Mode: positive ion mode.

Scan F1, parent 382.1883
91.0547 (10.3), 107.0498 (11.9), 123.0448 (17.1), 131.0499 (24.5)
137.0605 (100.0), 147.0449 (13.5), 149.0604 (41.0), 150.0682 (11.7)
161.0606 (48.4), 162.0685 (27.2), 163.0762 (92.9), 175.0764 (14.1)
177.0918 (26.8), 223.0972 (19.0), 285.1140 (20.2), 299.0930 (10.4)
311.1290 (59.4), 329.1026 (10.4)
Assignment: Ion C19H28NO7+, likely [M+NH4]+ of C19H24O7; structure open. Retention time: 238 s.
Candidates for C19H24O7 [M+NH4]+, with the chance of each: COc1cc(C(O)C(CO)Oc2ccc(CCCO)cc2O)ccc1O 45% | COc1cc(C(O)C(CO)Oc2ccc(C(C)O)cc2OC)ccc1O 11% | COc1cc(CCCO)ccc1OC(CO)C(O)c1ccc(O)c(O)c1 4% | something else 40%
Fragment ions: m/z 91.0547 C7H7+ | m/z 107.0498 C7H7O+ | m/z 123.0448 C7H7O2+ | m/z 131.0499 C9H7O+ | m/z 137.0605 C8H9O2+ | m/z 147.0449 C9H7O2+ | m/z 149.0604 C9H9O2+ | m/z 150.0682 C9H10O2+• | m/z 161.0606 C10H9O2+ | m/z 162.0685 C10H10O2+• | m/z 163.0762 C10H11O2+ | m/z 175.0764 C11H11O2+ | m/z 177.0918 C11H13O2+ | m/z 223.0972 C12H15O4+ | m/z 285.1140 C17H17O4+ | m/z 311.1290 C19H19O4+

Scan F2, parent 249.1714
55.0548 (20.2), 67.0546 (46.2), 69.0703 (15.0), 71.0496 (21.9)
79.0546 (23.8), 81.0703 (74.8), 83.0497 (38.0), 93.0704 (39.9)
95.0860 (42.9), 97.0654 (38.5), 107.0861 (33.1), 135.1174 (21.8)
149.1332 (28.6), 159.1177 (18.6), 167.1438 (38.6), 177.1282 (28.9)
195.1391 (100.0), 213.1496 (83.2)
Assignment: Ion C12H25O5+, likely [M+H]+ of C12H24O5; structure open. Retention time: 250 s.
Candidates for C12H24O5 [M+H]+, with the chance of each: O=C(O)CCCCCCCCC(O)C(O)CO (in silico) 9% | O=C(O)CCCCCCCC(O)C(O)CCO (in silico) 3% | something else 88%
Fragment ions: m/z 55.0548 C4H7+ | m/z 67.0546 C5H7+ | m/z 69.0703 C5H9+ | m/z 71.0496 C4H7O+ | m/z 79.0546 C6H7+ | m/z 81.0703 C6H9+ | m/z 83.0497 C5H7O+ | m/z 93.0704 C7H9+ | m/z 95.0860 C7H11+ | m/z 97.0654 C6H9O+ | m/z 107.0861 C8H11+ | m/z 135.1174 C10H15+ | m/z 149.1332 C11H17+ | m/z 159.1177 C12H15+ | m/z 167.1438 C11H19O+ | m/z 177.1282 C12H17O+ | m/z 195.1391 C12H19O2+ | m/z 213.1496 C12H21O3+

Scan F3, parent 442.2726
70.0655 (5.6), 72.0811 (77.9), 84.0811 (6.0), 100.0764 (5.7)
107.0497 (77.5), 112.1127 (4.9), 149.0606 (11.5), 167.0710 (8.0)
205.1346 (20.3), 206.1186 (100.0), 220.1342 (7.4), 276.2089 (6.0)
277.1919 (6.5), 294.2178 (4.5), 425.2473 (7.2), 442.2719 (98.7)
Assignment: Ion C25H36N3O4+, likely [M+H]+ of C25H35N3O4; structure open. Retention time: 239 s.
Candidates for C25H35N3O4 [M+H]+, with the chance of each: NCCCCN(CCCNC(=O)CCc1ccc(O)cc1)C(=O)CCc1ccc(O)cc1 (in silico) 17% | O=C(CCc1ccc(O)cc1)NCCCCNCCCNC(=O)CCc1ccc(O)cc1 (in silico) 3% | something else 80%
Fragment ions: m/z 70.0655 C4H8N+ | m/z 72.0811 C4H10N+ | m/z 84.0811 C5H10N+ | m/z 100.0764 C5H10NO+ | m/z 107.0497 C7H7O+ | m/z 112.1127 C7H14N+ | m/z 149.0606 C9H9O2+ | m/z 167.0710 C9H11O3+ | m/z 205.1346 C12H17N2O+ | m/z 206.1186 C12H16NO2+ | m/z 220.1342 C13H18NO2+ | m/z 276.2089 C16H26N3O+ | m/z 277.1919 C16H25N2O2+ | m/z 425.2473 C25H33N2O4+ | m/z 442.2719 C25H36N3O4+ precursor

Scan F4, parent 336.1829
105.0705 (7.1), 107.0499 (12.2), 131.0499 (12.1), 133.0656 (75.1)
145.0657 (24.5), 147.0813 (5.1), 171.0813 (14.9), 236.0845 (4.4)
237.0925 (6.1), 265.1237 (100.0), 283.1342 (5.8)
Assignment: Composition C18H26NO5+; not identified further. Retention time: 243 s.
Fragment ions: m/z 105.0705 C8H9+ | m/z 107.0499 C7H7O+ | m/z 131.0499 C9H7O+ | m/z 133.0656 C9H9O+ | m/z 145.0657 C10H9O+ | m/z 147.0813 C10H11O+ | m/z 171.0813 C12H11O+ | m/z 237.0925 C16H13O2+ | m/z 265.1237 C18H17O2+ | m/z 283.1342 C18H19O3+

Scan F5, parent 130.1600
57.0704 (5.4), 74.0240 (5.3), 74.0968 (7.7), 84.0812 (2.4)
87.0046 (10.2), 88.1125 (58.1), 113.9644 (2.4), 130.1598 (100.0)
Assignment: Composition C8H20N+; not identified further. Retention time: 236 s.
Fragment ions: m/z 57.0704 C4H9+ | m/z 74.0968 C4H12N+ | m/z 88.1125 C5H14N+ | m/z 130.1598 C8H20N+ precursor

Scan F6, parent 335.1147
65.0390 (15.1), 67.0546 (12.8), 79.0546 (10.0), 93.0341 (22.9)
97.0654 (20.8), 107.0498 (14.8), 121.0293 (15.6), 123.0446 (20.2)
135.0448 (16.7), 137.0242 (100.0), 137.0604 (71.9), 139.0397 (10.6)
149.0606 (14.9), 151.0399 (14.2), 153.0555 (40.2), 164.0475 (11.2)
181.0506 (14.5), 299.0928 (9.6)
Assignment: Ion C17H19O7+, likely [M+H]+ of C17H18O7; structure open. Retention time: 233 s.
Candidates for C17H18O7 [M+H]+, with the chance of each: COc1cc(CO)ccc1OC(CO)C(=O)c1ccc(O)c(O)c1 (in silico) 19% | something else 81%
Fragment ions: m/z 65.0390 C5H5+ | m/z 67.0546 C5H7+ | m/z 79.0546 C6H7+ | m/z 93.0341 C6H5O+ | m/z 97.0654 C6H9O+ | m/z 107.0498 C7H7O+ | m/z 121.0293 C7H5O2+ | m/z 123.0446 C7H7O2+ | m/z 135.0448 C8H7O2+ | m/z 137.0242 C7H5O3+ | m/z 137.0604 C8H9O2+ | m/z 139.0397 C7H7O3+ | m/z 149.0606 C9H9O2+ | m/z 151.0399 C8H7O3+ | m/z 153.0555 C8H9O3+ | m/z 164.0475 C9H8O3+• | m/z 181.0506 C9H9O4+ | m/z 299.0928 C17H15O5+

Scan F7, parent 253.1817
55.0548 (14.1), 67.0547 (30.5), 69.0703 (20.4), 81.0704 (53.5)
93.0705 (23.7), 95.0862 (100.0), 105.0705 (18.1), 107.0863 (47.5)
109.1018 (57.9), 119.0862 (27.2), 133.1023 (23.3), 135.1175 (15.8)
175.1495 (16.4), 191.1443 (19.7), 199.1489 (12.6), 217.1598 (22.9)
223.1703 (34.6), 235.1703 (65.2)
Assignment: Ion C15H25O3+, likely [M+H]+ of C15H24O3; structure open. Retention time: 245 s.
Fragment ions: m/z 55.0548 C4H7+ | m/z 67.0547 C5H7+ | m/z 69.0703 C5H9+ | m/z 81.0704 C6H9+ | m/z 93.0705 C7H9+ | m/z 95.0862 C7H11+ | m/z 105.0705 C8H9+ | m/z 107.0863 C8H11+ | m/z 109.1018 C8H13+ | m/z 119.0862 C9H11+ | m/z 133.1023 C10H13+ | m/z 135.1175 C10H15+ | m/z 175.1495 C13H19+ | m/z 191.1443 C13H19O+ | m/z 199.1489 C15H19+ | m/z 217.1598 C15H21O+ | m/z 223.1703 C14H23O2+ | m/z 235.1703 C15H23O2+

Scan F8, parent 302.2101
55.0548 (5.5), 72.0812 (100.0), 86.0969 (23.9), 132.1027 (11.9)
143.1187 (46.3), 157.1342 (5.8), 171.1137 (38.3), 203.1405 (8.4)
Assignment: Ion C14H28N3O4+, likely [M+H]+ of C14H27N3O4; structure open. Retention time: 231 s.
Candidates for C14H27N3O4 [M+H]+, with the chance of each: Ala-Val-Ile, CCC(C)C(NC(=O)C(NC(=O)C(C)N)C(C)C)C(=O)O 18% | Ala-Val-Leu, CC(C)CC(NC(=O)C(NC(=O)C(C)N)C(C)C)C(=O)O 12% | something else 70%
Fragment ions: m/z 55.0548 C4H7+ | m/z 72.0812 C4H10N+ | m/z 86.0969 C5H12N+ | m/z 132.1027 C6H14NO2+ | m/z 143.1187 C7H15N2O+ | m/z 157.1342 C8H17N2O+ | m/z 171.1137 C8H15N2O2+ | m/z 203.1405 C9H19N2O3+

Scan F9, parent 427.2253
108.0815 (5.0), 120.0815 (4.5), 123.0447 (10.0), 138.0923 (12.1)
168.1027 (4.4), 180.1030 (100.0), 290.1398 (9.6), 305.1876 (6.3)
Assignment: Composition C24H31N2O5+; not identified further. Retention time: 233 s.
Fragment ions: m/z 108.0815 C7H10N+ | m/z 120.0815 C8H10N+ | m/z 123.0447 C7H7O2+ | m/z 138.0923 C8H12NO+ | m/z 168.1027 C9H14NO2+ | m/z 180.1030 C10H14NO2+ | m/z 290.1398 C16H20NO4+ | m/z 305.1876 C17H25N2O3+

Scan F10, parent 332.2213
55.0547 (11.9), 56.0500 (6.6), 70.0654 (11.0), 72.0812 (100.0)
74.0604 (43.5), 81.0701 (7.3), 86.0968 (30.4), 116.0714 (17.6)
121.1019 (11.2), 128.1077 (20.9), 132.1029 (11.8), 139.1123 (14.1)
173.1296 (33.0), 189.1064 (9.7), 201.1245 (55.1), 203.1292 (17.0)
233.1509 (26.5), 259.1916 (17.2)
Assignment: Ion C15H30N3O5+, likely [M+H]+ of C15H29N3O5; structure open. Retention time: 232 s.
Candidates for C15H29N3O5 [M+H]+, with the chance of each: Thr-Val-Ile, CCC(C)C(NC(=O)C(NC(=O)C(N)C(C)O)C(C)C)C(=O)O 21% | Thr-Val-Leu, CC(C)CC(NC(=O)C(NC(=O)C(N)C(C)O)C(C)C)C(=O)O 17% | something else 62%
Fragment ions: m/z 55.0547 C4H7+ | m/z 56.0500 C3H6N+ | m/z 70.0654 C4H8N+ | m/z 72.0812 C4H10N+ | m/z 74.0604 C3H8NO+ | m/z 81.0701 C6H9+ | m/z 86.0968 C5H12N+ | m/z 116.0714 C5H10NO2+ | m/z 121.1019 C9H13+ | m/z 128.1077 C7H14NO+ | m/z 132.1029 C6H14NO2+ | m/z 139.1123 C9H15O+ | m/z 173.1296 C8H17N2O2+ | m/z 201.1245 C9H17N2O3+ | m/z 233.1509 C10H21N2O4+ | m/z 259.1916 C14H27O4+

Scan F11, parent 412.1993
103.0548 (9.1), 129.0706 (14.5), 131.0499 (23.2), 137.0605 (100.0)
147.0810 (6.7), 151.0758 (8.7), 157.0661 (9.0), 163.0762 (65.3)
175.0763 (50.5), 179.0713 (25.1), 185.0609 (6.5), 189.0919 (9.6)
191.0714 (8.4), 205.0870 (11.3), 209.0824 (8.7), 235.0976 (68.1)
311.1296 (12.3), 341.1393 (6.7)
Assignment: Ion C20H30NO8+, likely [M+NH4]+ of C20H26O8; structure open. Retention time: 232 s.
Fragment ions: m/z 103.0548 C8H7+ | m/z 129.0706 C10H9+ | m/z 131.0499 C9H7O+ | m/z 137.0605 C8H9O2+ | m/z 147.0810 C10H11O+ | m/z 151.0758 C9H11O2+ | m/z 157.0661 C11H9O+ | m/z 163.0762 C10H11O2+ | m/z 175.0763 C11H11O2+ | m/z 179.0713 C10H11O3+ | m/z 185.0609 C12H9O2+ | m/z 189.0919 C12H13O2+ | m/z 191.0714 C11H11O3+ | m/z 205.0870 C12H13O3+ | m/z 209.0824 C11H13O4+ | m/z 235.0976 C13H15O4+ | m/z 311.1296 C19H19O4+ | m/z 341.1393 C20H21O5+

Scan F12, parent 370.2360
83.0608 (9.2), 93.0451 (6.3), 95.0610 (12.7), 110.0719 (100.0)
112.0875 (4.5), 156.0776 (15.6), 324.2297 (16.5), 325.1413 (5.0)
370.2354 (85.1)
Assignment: Tentative composition C18H32N3O5+. Retention time: 232 s.
Fragment ions: m/z 83.0608 C4H7N2+ | m/z 93.0451 C5H5N2+ | m/z 95.0610 C5H7N2+ | m/z 110.0719 C5H8N3+ | m/z 112.0875 C5H10N3+ | m/z 156.0776 C6H10N3O2+ | m/z 324.2297 C17H30N3O3+ | m/z 370.2354 C18H32N3O5+ precursor

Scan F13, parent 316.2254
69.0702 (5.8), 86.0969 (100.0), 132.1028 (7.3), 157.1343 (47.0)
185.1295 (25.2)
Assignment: Ion C15H30N3O4+, likely [M+H]+ of C15H29N3O4; structure open. Retention time: 249 s.
Candidates for C15H29N3O4 [M+H]+, with the chance of each: Ala-Ile-Ile, CCC(C)C(NC(=O)C(NC(=O)C(C)N)C(C)CC)C(=O)O 8% | Ala-Ile-Leu, CCC(C)C(NC(=O)C(C)N)C(=O)NC(CC(C)C)C(=O)O 6% | Ala-Leu-Ile, CCC(C)C(NC(=O)C(CC(C)C)NC(=O)C(C)N)C(=O)O 5% | Ala-Leu-Leu, CC(C)CC(NC(=O)C(CC(C)C)NC(=O)C(C)N)C(=O)O 3% | something else 78%
Fragment ions: m/z 69.0702 C5H9+ | m/z 86.0969 C5H12N+ | m/z 132.1028 C6H14NO2+ | m/z 157.1343 C8H17N2O+ | m/z 185.1295 C9H17N2O2+

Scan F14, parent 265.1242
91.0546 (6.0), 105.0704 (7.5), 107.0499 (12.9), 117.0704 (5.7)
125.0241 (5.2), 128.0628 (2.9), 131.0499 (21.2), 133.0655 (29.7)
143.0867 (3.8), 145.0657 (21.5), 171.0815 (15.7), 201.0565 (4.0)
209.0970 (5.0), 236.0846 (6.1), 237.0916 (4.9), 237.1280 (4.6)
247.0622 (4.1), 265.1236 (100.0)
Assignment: Composition C18H17O2+; not identified further. Retention time: 247 s.
Fragment ions: m/z 91.0546 C7H7+ | m/z 105.0704 C8H9+ | m/z 107.0499 C7H7O+ | m/z 117.0704 C9H9+ | m/z 131.0499 C9H7O+ | m/z 133.0655 C9H9O+ | m/z 143.0867 C11H11+ | m/z 145.0657 C10H9O+ | m/z 171.0815 C12H11O+ | m/z 209.0970 C15H13O+ | m/z 236.0846 C16H12O2+• | m/z 237.0916 C16H13O2+ | m/z 237.1280 C17H17O+ | m/z 265.1236 C18H17O2+ precursor

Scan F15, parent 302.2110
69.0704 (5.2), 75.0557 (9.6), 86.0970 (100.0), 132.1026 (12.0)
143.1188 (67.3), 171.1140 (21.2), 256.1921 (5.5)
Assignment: Ion C14H28N3O4+, likely [M+H]+ of C14H27N3O4; structure open. Retention time: 245 s.
Candidates for C14H27N3O4 [M+H]+, with the chance of each: Gly-Ile-Ile, CCC(C)C(NC(=O)C(NC(=O)CN)C(C)CC)C(=O)O 17% | Gly-Leu-Ile, CCC(C)C(NC(=O)C(CC(C)C)NC(=O)CN)C(=O)O 5% | Gly-Ile-Leu, CCC(C)C(NC(=O)CN)C(=O)NC(CC(C)C)C(=O)O 4% | something else 74%
Fragment ions: m/z 69.0704 C5H9+ | m/z 75.0557 C2H7N2O+ | m/z 86.0970 C5H12N+ | m/z 132.1026 C6H14NO2+ | m/z 143.1188 C7H15N2O+ | m/z 171.1140 C8H15N2O2+

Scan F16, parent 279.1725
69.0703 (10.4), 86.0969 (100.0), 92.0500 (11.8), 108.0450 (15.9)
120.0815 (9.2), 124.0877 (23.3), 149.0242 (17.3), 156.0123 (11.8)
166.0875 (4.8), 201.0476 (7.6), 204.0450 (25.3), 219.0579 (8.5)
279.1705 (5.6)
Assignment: Ion C15H23N2O3+, likely [M+H]+ of C15H22N2O3; structure open. Retention time: 243 s.
Candidates for C15H22N2O3 [M+H]+, with the chance of each: H-Ile-Phe, CCC(C)C(N)C(=O)NC(Cc1ccccc1)C(=O)O 16% | H-Leu-Phe-OH, CC(C)CC(N)C(=O)NC(Cc1ccccc1)C(=O)O 12% | something else 72%
Fragment ions: m/z 69.0703 C5H9+ | m/z 86.0969 C5H12N+ | m/z 92.0500 C6H6N+ | m/z 108.0450 C6H6NO+ | m/z 120.0815 C8H10N+ | m/z 149.0242 C8H5O3+ | m/z 166.0875 C9H12NO2+ | m/z 279.1705 C15H23N2O3+ precursor

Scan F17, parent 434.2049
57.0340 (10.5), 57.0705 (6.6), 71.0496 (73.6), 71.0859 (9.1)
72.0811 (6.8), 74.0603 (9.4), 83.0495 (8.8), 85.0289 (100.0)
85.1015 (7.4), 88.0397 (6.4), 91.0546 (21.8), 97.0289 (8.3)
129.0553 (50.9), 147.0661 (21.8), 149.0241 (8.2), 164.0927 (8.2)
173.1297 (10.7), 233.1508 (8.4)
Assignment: Composition C19H32NO10+; not identified further. Retention time: 237 s.
Fragment ions: m/z 57.0340 C3H5O+ | m/z 57.0705 C4H9+ | m/z 71.0496 C4H7O+ | m/z 71.0859 C5H11+ | m/z 83.0495 C5H7O+ | m/z 85.0289 C4H5O2+ | m/z 85.1015 C6H13+ | m/z 91.0546 C7H7+ | m/z 97.0289 C5H5O2+ | m/z 129.0553 C6H9O3+ | m/z 147.0661 C6H11O4+ | m/z 149.0241 C8H5O3+ | m/z 164.0927 C6H14NO4+

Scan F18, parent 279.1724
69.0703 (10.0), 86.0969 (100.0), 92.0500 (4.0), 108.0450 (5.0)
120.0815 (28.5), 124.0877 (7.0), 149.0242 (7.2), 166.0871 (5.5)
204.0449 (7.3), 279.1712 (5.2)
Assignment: Ion C15H23N2O3+, likely [M+H]+ of C15H22N2O3; structure open. Class: Carboxylic acids and derivatives. Retention time: 240 s.
Candidates for C15H22N2O3 [M+H]+, with the chance of each: H-Ile-Phe, CCC(C)C(N)C(=O)NC(Cc1ccccc1)C(=O)O 16% | H-Leu-Phe-OH, CC(C)CC(N)C(=O)NC(Cc1ccccc1)C(=O)O 12% | something else 72%
Fragment ions: m/z 69.0703 C5H9+ | m/z 86.0969 C5H12N+ | m/z 92.0500 C6H6N+ | m/z 108.0450 C6H6NO+ | m/z 120.0815 C8H10N+ | m/z 149.0242 C8H5O3+ | m/z 166.0871 C9H12NO2+ | m/z 279.1712 C15H23N2O3+ precursor

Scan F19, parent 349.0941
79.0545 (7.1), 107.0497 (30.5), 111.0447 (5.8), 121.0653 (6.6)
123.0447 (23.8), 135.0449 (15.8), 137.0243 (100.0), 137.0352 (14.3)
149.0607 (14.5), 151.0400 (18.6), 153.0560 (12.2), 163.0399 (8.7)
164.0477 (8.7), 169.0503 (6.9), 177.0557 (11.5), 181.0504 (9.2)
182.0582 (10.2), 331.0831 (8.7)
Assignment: Ion C17H17O8+, likely [M+H]+ of C17H16O8; structure open. Retention time: 242 s.
Candidates for C17H16O8 [M+H]+, with the chance of each: COc1cc(C(=O)O)ccc1OC(CO)C(=O)c1ccc(O)c(O)c1 (in silico) 10% | crassifogenin C, O=C(c1ccc(O)c(O)c1)C(O)CC1(c2ccc(O)c(O)c2)OC1O 5% | something else 85%
Fragment ions: m/z 79.0545 C6H7+ | m/z 107.0497 C7H7O+ | m/z 111.0447 C6H7O2+ | m/z 121.0653 C8H9O+ | m/z 123.0447 C7H7O2+ | m/z 135.0449 C8H7O2+ | m/z 137.0243 C7H5O3+ | m/z 149.0607 C9H9O2+ | m/z 151.0400 C8H7O3+ | m/z 153.0560 C8H9O3+ | m/z 163.0399 C9H7O3+ | m/z 169.0503 C8H9O4+ | m/z 177.0557 C10H9O3+ | m/z 181.0504 C9H9O4+ | m/z 182.0582 C9H10O4+• | m/z 331.0831 C17H15O7+

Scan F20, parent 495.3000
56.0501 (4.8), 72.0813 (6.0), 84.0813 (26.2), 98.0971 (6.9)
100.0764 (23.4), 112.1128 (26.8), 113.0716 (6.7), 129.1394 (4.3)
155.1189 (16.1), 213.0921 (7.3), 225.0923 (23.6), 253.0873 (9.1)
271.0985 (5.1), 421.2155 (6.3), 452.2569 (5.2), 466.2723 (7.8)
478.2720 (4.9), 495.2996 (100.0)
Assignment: Ion C28H39N4O4+, likely [M+H]+ of C28H38N4O4; structure open. Retention time: 230 s.
Candidates for C28H38N4O4 [M+H]+, with the chance of each: O=C1CC2NCCCNCCCCN(CCCN1)C(=O)CCc1ccc(O)c(c1)Oc1ccc2cc1 (in silico) 17% | O=C1CC2NCCCNCCCCN(CCCN1)C(=O)C(Cc1ccc(O)cc1)c1cc2ccc1O (in silico) 3% | something else 80%
Fragment ions: m/z 56.0501 C3H6N+ | m/z 72.0813 C4H10N+ | m/z 84.0813 C5H10N+ | m/z 98.0971 C6H12N+ | m/z 100.0764 C5H10NO+ | m/z 112.1128 C7H14N+ | m/z 113.0716 C5H9N2O+ | m/z 129.1394 C7H17N2+ | m/z 155.1189 C8H15N2O+ | m/z 213.0921 C14H13O2+ | m/z 225.0923 C15H13O2+ | m/z 253.0873 C16H13O3+ | m/z 421.2155 C25H29N2O4+ | m/z 452.2569 C26H34N3O4+ | m/z 466.2723 C27H36N3O4+ | m/z 478.2720 C28H36N3O4+ | m/z 495.2996 C28H39N4O4+ precursor

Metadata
Species: Mus musculus
Acquired on: Q Exactive
Data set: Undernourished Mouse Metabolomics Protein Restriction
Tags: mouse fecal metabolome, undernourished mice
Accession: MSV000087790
